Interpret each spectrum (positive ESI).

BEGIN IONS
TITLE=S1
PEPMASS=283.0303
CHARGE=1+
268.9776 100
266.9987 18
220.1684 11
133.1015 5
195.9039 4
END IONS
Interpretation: No annotation. tR 611 s.

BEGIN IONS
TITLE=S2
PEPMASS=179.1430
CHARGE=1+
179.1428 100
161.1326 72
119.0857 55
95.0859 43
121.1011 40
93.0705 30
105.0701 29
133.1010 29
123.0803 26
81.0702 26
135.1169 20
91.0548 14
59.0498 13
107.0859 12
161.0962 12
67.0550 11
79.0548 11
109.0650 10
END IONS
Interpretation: The ion is C12H19O+. (p = 1.00). tR 641 s.
Peak formulas, by exact mass: 59.0498 = C3H7O+; 67.0550 = C5H7+; 79.0548 = C6H7+; 81.0702 = C6H9+ loss of C6H10O; 91.0548 = C7H7+ loss of C5H12O; 93.0705 = C7H9+ loss of C5H10O; 95.0859 = C7H11+ loss of C5H8O; 105.0701 = C8H9+ loss of C4H10O; 107.0859 = C8H11+ loss of C4H8O; 109.0650 = C7H9O+ loss of C5H10; 119.0857 = C9H11+ loss of C3H8O; 121.1011 = C9H13+ loss of C3H6O; 123.0803 = C8H11O+ loss of C4H8; 133.1010 = C10H13+ loss of C2H6O; 135.1169 = C10H15+ loss of C2H4O; 161.1326 = C12H17+ loss of H2O; 179.1428 = precursor

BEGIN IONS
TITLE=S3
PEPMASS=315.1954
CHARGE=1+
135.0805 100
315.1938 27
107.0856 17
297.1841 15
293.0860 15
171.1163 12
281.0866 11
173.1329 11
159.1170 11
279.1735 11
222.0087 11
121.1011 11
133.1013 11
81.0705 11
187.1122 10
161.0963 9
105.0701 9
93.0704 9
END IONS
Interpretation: The ion is C20H27O3+. (p = 1.00). tR 625 s.
Peak formulas, by exact mass: 81.0705 = C6H9+; 93.0704 = C7H9+; 105.0701 = C8H9+; 107.0856 = C8H11+; 121.1011 = C9H13+; 133.1013 = C10H13+; 135.0805 = C9H11O+; 159.1170 = C12H15+; 161.0963 = C11H13O+; 171.1163 = C13H15+; 173.1329 = C13H17+; 187.1122 = C13H15O+; 315.1938 = precursor

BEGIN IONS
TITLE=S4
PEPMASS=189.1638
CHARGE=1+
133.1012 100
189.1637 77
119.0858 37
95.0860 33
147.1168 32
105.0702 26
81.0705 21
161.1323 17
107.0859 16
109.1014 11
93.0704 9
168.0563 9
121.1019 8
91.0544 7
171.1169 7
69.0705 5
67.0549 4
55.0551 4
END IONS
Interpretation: The ion is C14H21+. (p = 1.00). tR 626 s.
Peak formulas, by exact mass: 67.0549 = C5H7+; 69.0705 = C5H9+; 81.0705 = C6H9+; 91.0544 = C7H7+ loss of C7H14; 93.0704 = C7H9+ loss of C7H12; 95.0860 = C7H11+ loss of C7H10; 105.0702 = C8H9+ loss of C6H12; 107.0859 = C8H11+ loss of C6H10; 109.1014 = C8H13+ loss of C6H8; 119.0858 = C9H11+ loss of C5H10; 121.1019 = C9H13+ loss of C5H8; 133.1012 = C10H13+ loss of C4H8; 147.1168 = C11H15+ loss of C3H6; 161.1323 = C12H17+ loss of C2H4; 189.1637 = precursor

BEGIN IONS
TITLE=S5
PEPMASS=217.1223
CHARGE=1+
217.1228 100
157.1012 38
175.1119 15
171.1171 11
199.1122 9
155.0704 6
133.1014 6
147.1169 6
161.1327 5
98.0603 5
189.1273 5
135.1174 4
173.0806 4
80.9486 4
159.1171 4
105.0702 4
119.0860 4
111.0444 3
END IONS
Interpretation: The ion is C14H17O2+. (p = 1.00). tR 616 s.
Peak formulas, by exact mass: 105.0702 = C8H9+; 111.0444 = C6H7O2+; 119.0860 = C9H11+ loss of C5H6O2; 133.1014 = C10H13+ loss of C4H4O2; 135.1174 = C10H15+ loss of C4H2O2; 147.1169 = C11H15+ loss of C3H2O2; 157.1012 = C12H13+ loss of C2H4O2; 159.1171 = C12H15+ loss of C2H2O2; 161.1327 = C12H17+ loss of C2O2; 171.1171 = C13H15+ loss of CH2O2; 175.1119 = C12H15O+ loss of C2H2O; 189.1273 = C13H17O+ loss of CO; 199.1122 = C14H15O+ loss of H2O; 217.1228 = precursor

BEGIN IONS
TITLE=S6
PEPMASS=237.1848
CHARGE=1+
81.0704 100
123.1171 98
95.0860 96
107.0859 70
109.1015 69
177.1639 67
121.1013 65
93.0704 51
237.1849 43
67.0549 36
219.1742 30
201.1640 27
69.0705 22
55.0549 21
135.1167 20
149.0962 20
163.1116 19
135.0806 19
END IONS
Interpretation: The ion is C15H25O2+. (p = 1.00). tR 600 s.
Peak formulas, by exact mass: 55.0549 = C4H7+; 67.0549 = C5H7+; 69.0705 = C5H9+; 81.0704 = C6H9+; 93.0704 = C7H9+; 95.0860 = C7H11+; 107.0859 = C8H11+; 109.1015 = C8H13+; 121.1013 = C9H13+; 123.1171 = C9H15+; 135.0806 = C9H11O+; 135.1167 = C10H15+; 149.0962 = C10H13O+ loss of C5H12O; 163.1116 = C11H15O+ loss of C4H10O; 177.1639 = C13H21+ loss of C2H4O2; 201.1640 = C15H21+ loss of 2 H2O; 219.1742 = C15H23O+ loss of H2O; 237.1849 = precursor

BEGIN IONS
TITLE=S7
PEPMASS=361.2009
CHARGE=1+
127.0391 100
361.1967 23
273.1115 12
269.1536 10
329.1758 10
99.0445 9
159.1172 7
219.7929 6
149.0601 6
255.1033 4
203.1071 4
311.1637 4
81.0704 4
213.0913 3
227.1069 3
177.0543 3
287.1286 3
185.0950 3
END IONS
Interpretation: The ion is C21H29O5+. (p = 0.98). tR 614 s.
Peak formulas, by exact mass: 99.0445 = C5H7O2+; 127.0391 = C6H7O3+; 149.0601 = C9H9O2+; 159.1172 = C12H15+; 269.1536 = C18H21O2+ loss of C3H8O3; 329.1758 = C20H25O4+ loss of CH4O

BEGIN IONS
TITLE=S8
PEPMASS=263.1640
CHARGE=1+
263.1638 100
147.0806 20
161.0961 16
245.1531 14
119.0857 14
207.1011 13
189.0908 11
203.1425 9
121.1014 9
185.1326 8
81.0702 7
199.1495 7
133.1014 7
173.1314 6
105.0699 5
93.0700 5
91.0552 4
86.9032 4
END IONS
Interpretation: The ion is C16H23O3+. (p = 1.00). tR 560 s.
Peak formulas, by exact mass: 81.0702 = C6H9+; 91.0552 = C7H7+; 93.0700 = C7H9+; 105.0699 = C8H9+; 119.0857 = C9H11+; 121.1014 = C9H13+; 133.1014 = C10H13+; 147.0806 = C10H11O+; 161.0961 = C11H13O+; 185.1326 = C14H17+ loss of C2H6O3; 189.0908 = C12H13O2+ loss of C4H10O; 199.1495 = C15H19+ loss of CH2O2 + H2O; 263.1638 = precursor

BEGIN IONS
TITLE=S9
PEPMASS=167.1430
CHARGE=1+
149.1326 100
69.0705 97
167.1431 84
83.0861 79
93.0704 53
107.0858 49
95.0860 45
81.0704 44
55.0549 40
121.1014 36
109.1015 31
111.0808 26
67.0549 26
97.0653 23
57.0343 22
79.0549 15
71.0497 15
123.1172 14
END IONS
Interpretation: Level 3: related to the [M+H-2H2O]+ ion of 12-Hydroxy lauric acid, O=C(O)CCCCCCCCCCCO, with -CH2 (-14.0157 Da). That gives C11H19O+. tR 603 s.
Peak formulas, by exact mass: 55.0549 = C4H7+; 57.0343 = C3H5O+; 67.0549 = C5H7+; 69.0705 = C5H9+ loss of C6H10O; 71.0497 = C4H7O+ loss of C7H12; 79.0549 = C6H7+ loss of C5H12O; 81.0704 = C6H9+ loss of C5H10O; 83.0861 = C6H11+ loss of C5H8O; 93.0704 = C7H9+ loss of C4H10O; 95.0860 = C7H11+ loss of C4H8O; 97.0653 = C6H9O+ loss of C5H10; 107.0858 = C8H11+ loss of C3H8O; 109.1015 = C8H13+ loss of C3H6O; 111.0808 = C7H11O+ loss of C4H8; 121.1014 = C9H13+ loss of C2H6O; 123.1172 = C9H15+ loss of C2H4O; 149.1326 = C11H17+ loss of H2O; 167.1431 = precursor

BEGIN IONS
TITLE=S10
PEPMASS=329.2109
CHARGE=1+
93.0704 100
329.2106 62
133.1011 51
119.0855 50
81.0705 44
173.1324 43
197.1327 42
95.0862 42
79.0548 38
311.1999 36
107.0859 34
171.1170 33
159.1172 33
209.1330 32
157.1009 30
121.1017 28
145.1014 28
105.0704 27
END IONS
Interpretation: The ion is C21H29O3+. (p = 0.99). tR 599 s.
Peak formulas, by exact mass: 79.0548 = C6H7+; 81.0705 = C6H9+; 93.0704 = C7H9+; 95.0862 = C7H11+; 105.0704 = C8H9+; 107.0859 = C8H11+; 119.0855 = C9H11+; 121.1017 = C9H13+; 133.1011 = C10H13+; 145.1014 = C11H13+; 157.1009 = C12H13+; 159.1172 = C12H15+; 171.1170 = C13H15+; 173.1324 = C13H17+; 197.1327 = C15H17+; 209.1330 = C16H17+; 329.2106 = precursor

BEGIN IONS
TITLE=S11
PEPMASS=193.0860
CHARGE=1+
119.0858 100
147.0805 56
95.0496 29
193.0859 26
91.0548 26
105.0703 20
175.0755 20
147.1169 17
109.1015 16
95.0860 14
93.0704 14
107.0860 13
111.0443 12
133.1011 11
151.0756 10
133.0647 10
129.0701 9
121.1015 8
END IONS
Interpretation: The ion is C11H13O3+. (p = 1.00). tR 630 s.
Peak formulas, by exact mass: 91.0548 = C7H7+; 93.0704 = C7H9+; 95.0496 = C6H7O+ loss of C5H6O2; 95.0860 = C7H11+ loss of C4H2O3; 105.0703 = C8H9+ loss of C3H4O3; 107.0860 = C8H11+ loss of C3H2O3; 109.1015 = C8H13+ loss of C3O3; 111.0443 = C6H7O2+ loss of C5H6O; 119.0858 = C9H11+ loss of C2H2O3; 121.1015 = C9H13+ loss of C2O3; 129.0701 = C10H9+ loss of CH2O2 + H2O; 133.0647 = C9H9O+ loss of C2H4O2; 147.0805 = C10H11O+ loss of CH2O2; 151.0756 = C9H11O2+ loss of C2H2O; 175.0755 = C11H11O2+ loss of H2O; 193.0859 = precursor

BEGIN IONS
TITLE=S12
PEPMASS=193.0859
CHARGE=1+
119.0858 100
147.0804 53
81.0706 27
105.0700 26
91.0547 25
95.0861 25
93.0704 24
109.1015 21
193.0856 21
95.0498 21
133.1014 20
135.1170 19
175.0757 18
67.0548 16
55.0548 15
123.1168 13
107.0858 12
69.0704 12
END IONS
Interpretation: The ion is C11H13O3+. (p = 0.99). tR 605 s.
Peak formulas, by exact mass: 55.0548 = C4H7+; 67.0548 = C5H7+; 69.0704 = C5H9+; 81.0706 = C6H9+; 91.0547 = C7H7+; 93.0704 = C7H9+; 95.0498 = C6H7O+ loss of C5H6O2; 95.0861 = C7H11+ loss of C4H2O3; 105.0700 = C8H9+ loss of C3H4O3; 107.0858 = C8H11+ loss of C3H2O3; 109.1015 = C8H13+ loss of C3O3; 119.0858 = C9H11+ loss of C2H2O3; 147.0804 = C10H11O+ loss of CH2O2; 175.0757 = C11H11O2+ loss of H2O; 193.0856 = precursor

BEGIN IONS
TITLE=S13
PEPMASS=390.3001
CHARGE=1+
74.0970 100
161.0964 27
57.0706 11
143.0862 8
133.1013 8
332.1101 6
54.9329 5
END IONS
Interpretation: The ion is C24H40NO3+. (p = 0.97). tR 616 s.
Peak formulas, by exact mass: 57.0706 = C4H9+; 74.0970 = C4H12N+; 133.1013 = C10H13+; 143.0862 = C11H11+; 161.0964 = C11H13O+

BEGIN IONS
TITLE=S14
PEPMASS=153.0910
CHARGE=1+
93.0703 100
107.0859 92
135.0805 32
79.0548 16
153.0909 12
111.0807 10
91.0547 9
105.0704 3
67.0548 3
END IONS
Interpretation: The ion is C9H13O2+. (p = 1.00). tR 629 s.
Peak formulas, by exact mass: 79.0548 = C6H7+ loss of C3H6O2; 91.0547 = C7H7+ loss of C2H6O2; 93.0703 = C7H9+ loss of C2H4O2; 107.0859 = C8H11+ loss of CH2O2; 111.0807 = C7H11O+ loss of C2H2O; 135.0805 = C9H11O+ loss of H2O; 153.0909 = precursor

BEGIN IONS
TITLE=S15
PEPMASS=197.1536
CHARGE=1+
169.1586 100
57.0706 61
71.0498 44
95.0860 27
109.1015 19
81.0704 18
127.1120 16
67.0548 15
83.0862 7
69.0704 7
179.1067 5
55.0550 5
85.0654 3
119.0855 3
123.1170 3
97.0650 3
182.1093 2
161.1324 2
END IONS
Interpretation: The ion is C12H21O2+. (p = 1.00). tR 640 s.
Peak formulas, by exact mass: 55.0550 = C4H7+; 57.0706 = C4H9+; 67.0548 = C5H7+; 69.0704 = C5H9+; 71.0498 = C4H7O+; 81.0704 = C6H9+; 83.0862 = C6H11+; 95.0860 = C7H11+; 109.1015 = C8H13+ loss of C4H8O2; 127.1120 = C8H15O+ loss of C4H6O; 169.1586 = C11H21O+ loss of CO

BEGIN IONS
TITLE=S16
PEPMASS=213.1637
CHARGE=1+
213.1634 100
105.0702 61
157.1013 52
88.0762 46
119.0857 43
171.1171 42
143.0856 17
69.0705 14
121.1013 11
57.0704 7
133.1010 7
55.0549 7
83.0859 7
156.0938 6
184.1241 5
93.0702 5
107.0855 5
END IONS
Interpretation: The ion is C16H21+. (p = 1.00). tR 633 s.
Peak formulas, by exact mass: 55.0549 = C4H7+; 57.0704 = C4H9+; 69.0705 = C5H9+; 83.0859 = C6H11+; 93.0702 = C7H9+; 105.0702 = C8H9+; 107.0855 = C8H11+; 119.0857 = C9H11+ loss of C7H10; 121.1013 = C9H13+ loss of C7H8; 133.1010 = C10H13+ loss of C6H8; 143.0856 = C11H11+ loss of C5H10; 157.1013 = C12H13+ loss of C4H8; 171.1171 = C13H15+ loss of C3H6; 213.1634 = precursor

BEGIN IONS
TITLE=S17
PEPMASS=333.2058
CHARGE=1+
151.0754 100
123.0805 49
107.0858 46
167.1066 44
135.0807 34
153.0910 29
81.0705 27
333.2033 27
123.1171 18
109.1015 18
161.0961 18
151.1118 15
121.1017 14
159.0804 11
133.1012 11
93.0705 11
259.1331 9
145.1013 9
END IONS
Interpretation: The ion is C20H29O4+. (p = 1.00). tR 607 s.
Peak formulas, by exact mass: 81.0705 = C6H9+; 93.0705 = C7H9+; 107.0858 = C8H11+; 109.1015 = C8H13+; 121.1017 = C9H13+; 123.0805 = C8H11O+; 123.1171 = C9H15+; 133.1012 = C10H13+; 135.0807 = C9H11O+; 145.1013 = C11H13+; 151.0754 = C9H11O2+; 151.1118 = C10H15O+; 153.0910 = C9H13O2+; 159.0804 = C11H11O+; 161.0961 = C11H13O+; 167.1066 = C10H15O2+; 259.1331 = C16H19O3+ loss of C4H10O; 333.2033 = precursor

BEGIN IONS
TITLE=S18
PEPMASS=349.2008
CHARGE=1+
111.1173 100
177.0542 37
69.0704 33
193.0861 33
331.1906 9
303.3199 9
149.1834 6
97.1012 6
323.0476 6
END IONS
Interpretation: The ion is C20H29O5+. (p = 0.99). tR 612 s.
Peak formulas, by exact mass: 69.0704 = C5H9+; 97.1012 = C7H13+; 111.1173 = C8H15+; 177.0542 = C10H9O3+; 193.0861 = C11H13O3+; 331.1906 = C20H27O4+ loss of H2O

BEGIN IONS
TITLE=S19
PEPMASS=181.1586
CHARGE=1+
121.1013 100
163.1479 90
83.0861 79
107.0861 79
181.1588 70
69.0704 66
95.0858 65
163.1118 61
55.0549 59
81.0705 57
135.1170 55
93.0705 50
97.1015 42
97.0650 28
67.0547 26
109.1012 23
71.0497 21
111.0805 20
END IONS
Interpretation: The ion is C12H21O+. (p = 1.00). tR 602 s.
Peak formulas, by exact mass: 55.0549 = C4H7+; 67.0547 = C5H7+; 69.0704 = C5H9+; 71.0497 = C4H7O+; 81.0705 = C6H9+; 83.0861 = C6H11+ loss of C6H10O; 93.0705 = C7H9+ loss of C5H12O; 95.0858 = C7H11+ loss of C5H10O; 97.0650 = C6H9O+ loss of C6H12; 97.1015 = C7H13+ loss of C5H8O; 107.0861 = C8H11+ loss of C4H10O; 109.1012 = C8H13+ loss of C4H8O; 111.0805 = C7H11O+ loss of C5H10; 121.1013 = C9H13+ loss of C3H8O; 135.1170 = C10H15+ loss of C2H6O; 163.1479 = C12H19+ loss of H2O; 181.1588 = precursor

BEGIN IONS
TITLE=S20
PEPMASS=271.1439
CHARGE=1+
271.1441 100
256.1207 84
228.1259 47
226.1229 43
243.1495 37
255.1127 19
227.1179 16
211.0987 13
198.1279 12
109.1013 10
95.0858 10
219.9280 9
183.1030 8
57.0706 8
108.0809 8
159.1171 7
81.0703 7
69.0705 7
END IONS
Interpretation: Likely formula C16H18N2O2 ([M+H]+, ion C16H19N2O2+). (p = 0.93). tR 629 s.
Peak formulas, by exact mass: 57.0706 = C4H9+; 69.0705 = C5H9+; 81.0703 = C6H9+; 95.0858 = C7H11+; 108.0809 = C7H10N+; 109.1013 = C8H13+; 159.1171 = C12H15+; 198.1279 = C14H16N+ loss of C2H3NO2; 226.1229 = C15H16NO+ loss of CH3NO; 227.1179 = C14H15N2O+ loss of C2H4O; 228.1259 = C14H16N2O+•; 243.1495 = C15H19N2O+ loss of CO; 255.1127 = C15H15N2O2+ loss of CH4; 256.1207 = C15H16N2O2+•; 271.1441 = precursor

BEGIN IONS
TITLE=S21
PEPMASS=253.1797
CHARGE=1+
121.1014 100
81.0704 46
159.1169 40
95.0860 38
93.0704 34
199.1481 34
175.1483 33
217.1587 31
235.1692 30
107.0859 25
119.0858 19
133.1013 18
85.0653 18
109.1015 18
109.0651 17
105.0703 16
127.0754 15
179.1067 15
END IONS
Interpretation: Likely formula C15H24O3 ([M+H]+, ion C15H25O3+). (p = 0.94). tR 630 s.
Possible structures for C15H24O3 [M+H]+ (probability): tricinonoic acid, C=C(C=CC(CCC(C)=O)C(C)C)CCC(=O)O (15%); 7-methylidene-10-oxo-4-propan-2-ylundec-5-enoic acid, C=C(C=CC(CCC(=O)O)C(C)C)CCC(C)=O (8%); something else (77%)
Peak formulas, by exact mass: 81.0704 = C6H9+; 85.0653 = C5H9O+; 93.0704 = C7H9+; 95.0860 = C7H11+; 105.0703 = C8H9+; 107.0859 = C8H11+; 109.0651 = C7H9O+; 109.1015 = C8H13+; 119.0858 = C9H11+; 121.1014 = C9H13+; 127.0754 = C7H11O2+; 133.1013 = C10H13+; 159.1169 = C12H15+ loss of C3H10O3; 175.1483 = C13H19+ loss of C2H6O3; 179.1067 = C11H15O2+ loss of C4H10O; 199.1481 = C15H19+ loss of 3 H2O; 217.1587 = C15H21O+ loss of 2 H2O; 235.1692 = C15H23O2+ loss of H2O

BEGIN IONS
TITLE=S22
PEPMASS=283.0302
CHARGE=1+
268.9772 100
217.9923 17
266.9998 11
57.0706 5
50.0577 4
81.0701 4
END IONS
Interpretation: No annotation. tR 584 s.

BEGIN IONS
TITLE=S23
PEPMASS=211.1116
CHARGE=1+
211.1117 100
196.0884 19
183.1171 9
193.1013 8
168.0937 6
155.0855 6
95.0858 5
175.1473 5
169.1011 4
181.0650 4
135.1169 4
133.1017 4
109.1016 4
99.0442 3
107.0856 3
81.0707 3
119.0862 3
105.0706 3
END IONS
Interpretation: Formula only (level 4): ion C15H15O+; adduct uncertain. tR 553 s.
Peak formulas, by exact mass: 81.0707 = C6H9+; 95.0858 = C7H11+; 105.0706 = C8H9+; 107.0856 = C8H11+; 119.0862 = C9H11+ loss of C6H4O; 155.0855 = C12H11+ loss of C3H4O; 168.0937 = C13H12+•; 169.1011 = C13H13+ loss of C2H2O; 181.0650 = C13H9O+ loss of C2H6; 183.1171 = C14H15+ loss of CO; 193.1013 = C15H13+ loss of H2O; 196.0884 = C14H12O+•; 211.1117 = precursor

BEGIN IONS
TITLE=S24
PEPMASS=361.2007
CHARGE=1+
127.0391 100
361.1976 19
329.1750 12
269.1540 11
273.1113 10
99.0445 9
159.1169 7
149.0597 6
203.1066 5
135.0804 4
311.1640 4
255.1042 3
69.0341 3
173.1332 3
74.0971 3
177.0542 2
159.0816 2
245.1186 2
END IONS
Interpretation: The ion is C21H29O5+. (p = 0.98). tR 580 s.
Peak formulas, by exact mass: 99.0445 = C5H7O2+; 127.0391 = C6H7O3+; 149.0597 = C9H9O2+; 159.1169 = C12H15+; 203.1066 = C13H15O2+; 269.1540 = C18H21O2+ loss of C3H8O3; 329.1750 = C20H25O4+ loss of CH4O; 361.1976 = precursor

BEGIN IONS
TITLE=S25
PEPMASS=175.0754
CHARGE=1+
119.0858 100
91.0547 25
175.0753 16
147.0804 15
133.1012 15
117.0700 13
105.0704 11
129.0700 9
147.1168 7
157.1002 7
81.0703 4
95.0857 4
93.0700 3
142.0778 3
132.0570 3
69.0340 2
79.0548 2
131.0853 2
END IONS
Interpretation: The ion is C11H11O2+. (p = 1.00). tR 632 s.
Peak formulas, by exact mass: 91.0547 = C7H7+ loss of C4H4O2; 105.0704 = C8H9+ loss of C3H2O2; 117.0700 = C9H9+ loss of C2H2O2; 119.0858 = C9H11+ loss of C2O2; 129.0700 = C10H9+ loss of CH2O2; 147.0804 = C10H11O+ loss of CO; 175.0753 = precursor

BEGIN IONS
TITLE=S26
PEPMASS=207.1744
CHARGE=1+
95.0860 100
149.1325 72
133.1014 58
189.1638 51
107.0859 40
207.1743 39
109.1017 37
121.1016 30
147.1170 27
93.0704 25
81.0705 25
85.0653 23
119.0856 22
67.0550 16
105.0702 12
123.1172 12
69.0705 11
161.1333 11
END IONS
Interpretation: The ion is C14H23O+. (p = 1.00). tR 625 s.
Possible structures for C14H22O [M+H]+ (probability): alpha-Irone, CC(=O)C=CC1C(C)=CCC(C)C1(C)C (10%); something else (90%)
Peak formulas, by exact mass: 67.0550 = C5H7+; 69.0705 = C5H9+; 81.0705 = C6H9+; 85.0653 = C5H9O+; 93.0704 = C7H9+; 95.0860 = C7H11+; 105.0702 = C8H9+; 107.0859 = C8H11+; 109.1017 = C8H13+ loss of C6H10O; 119.0856 = C9H11+ loss of C5H12O; 121.1016 = C9H13+ loss of C5H10O; 123.1172 = C9H15+ loss of C5H8O; 133.1014 = C10H13+ loss of C4H10O; 147.1170 = C11H15+ loss of C3H8O; 149.1325 = C11H17+ loss of C3H6O; 161.1333 = C12H17+ loss of C2H6O; 189.1638 = C14H21+ loss of H2O; 207.1743 = precursor

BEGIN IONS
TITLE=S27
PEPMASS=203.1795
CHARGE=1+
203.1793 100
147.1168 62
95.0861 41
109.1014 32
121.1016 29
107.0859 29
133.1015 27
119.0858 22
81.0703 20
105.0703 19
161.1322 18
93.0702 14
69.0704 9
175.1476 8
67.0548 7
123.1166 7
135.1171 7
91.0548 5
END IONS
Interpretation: The ion is C15H23+. (p = 1.00). tR 637 s.
Peak formulas, by exact mass: 67.0548 = C5H7+; 69.0704 = C5H9+; 81.0703 = C6H9+; 91.0548 = C7H7+; 93.0702 = C7H9+; 95.0861 = C7H11+; 105.0703 = C8H9+ loss of C7H14; 107.0859 = C8H11+ loss of C7H12; 109.1014 = C8H13+ loss of C7H10; 119.0858 = C9H11+ loss of C6H12; 121.1016 = C9H13+ loss of C6H10; 123.1166 = C9H15+ loss of C6H8; 133.1015 = C10H13+ loss of C5H10; 135.1171 = C10H15+ loss of C5H8; 147.1168 = C11H15+ loss of C4H8; 161.1322 = C12H17+ loss of C3H6; 175.1476 = C13H19+ loss of C2H4; 203.1793 = precursor

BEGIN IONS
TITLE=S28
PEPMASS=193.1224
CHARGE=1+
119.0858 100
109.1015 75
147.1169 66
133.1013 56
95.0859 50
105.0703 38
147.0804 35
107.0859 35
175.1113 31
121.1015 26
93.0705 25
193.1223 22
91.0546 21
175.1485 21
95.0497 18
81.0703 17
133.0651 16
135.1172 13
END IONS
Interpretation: The ion is C12H17O2+. (p = 1.00). tR 629 s.
Peak formulas, by exact mass: 81.0703 = C6H9+; 91.0546 = C7H7+; 93.0705 = C7H9+; 95.0497 = C6H7O+ loss of C6H10O; 95.0859 = C7H11+ loss of C5H6O2; 105.0703 = C8H9+ loss of C4H8O2; 107.0859 = C8H11+ loss of C4H6O2; 109.1015 = C8H13+ loss of C4H4O2; 119.0858 = C9H11+ loss of C3H6O2; 121.1015 = C9H13+ loss of C3H4O2; 133.0651 = C9H9O+ loss of C3H8O; 133.1013 = C10H13+ loss of C2H4O2; 135.1172 = C10H15+ loss of C2H2O2; 147.0804 = C10H11O+ loss of C2H6O; 147.1169 = C11H15+ loss of CH2O2; 175.1113 = C12H15O+ loss of H2O; 193.1223 = precursor

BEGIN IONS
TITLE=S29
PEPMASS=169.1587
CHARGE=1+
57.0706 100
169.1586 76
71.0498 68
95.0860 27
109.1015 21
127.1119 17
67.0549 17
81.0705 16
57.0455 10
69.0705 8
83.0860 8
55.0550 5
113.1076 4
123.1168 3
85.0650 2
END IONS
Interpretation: The ion is C11H21O+. May be an in-source fragment. (p = 1.00). tR 641 s.
Peak formulas, by exact mass: 55.0550 = C4H7+; 57.0706 = C4H9+; 67.0549 = C5H7+; 69.0705 = C5H9+; 71.0498 = C4H7O+ loss of C7H14; 81.0705 = C6H9+ loss of C5H12O; 83.0860 = C6H11+ loss of C5H10O; 95.0860 = C7H11+ loss of C4H10O; 109.1015 = C8H13+ loss of C3H8O; 127.1119 = C8H15O+ loss of C3H6; 169.1586 = precursor

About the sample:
Sample origin: Synechococcus elongatus PCC 7942
Mass spectrometer: Q Exactive HF
Study design: Twenty cyanobacterial strains were grown in shaking flasks to build reference metabolomes for microbeMASST. Supernatants were extracted by solid phase extraction and cell pellets with 80% methanol, so each strain is measured in two extract types.
Run details: material: culture supernatant; extract: solid phase extraction; setting: shaking flask culture
Project: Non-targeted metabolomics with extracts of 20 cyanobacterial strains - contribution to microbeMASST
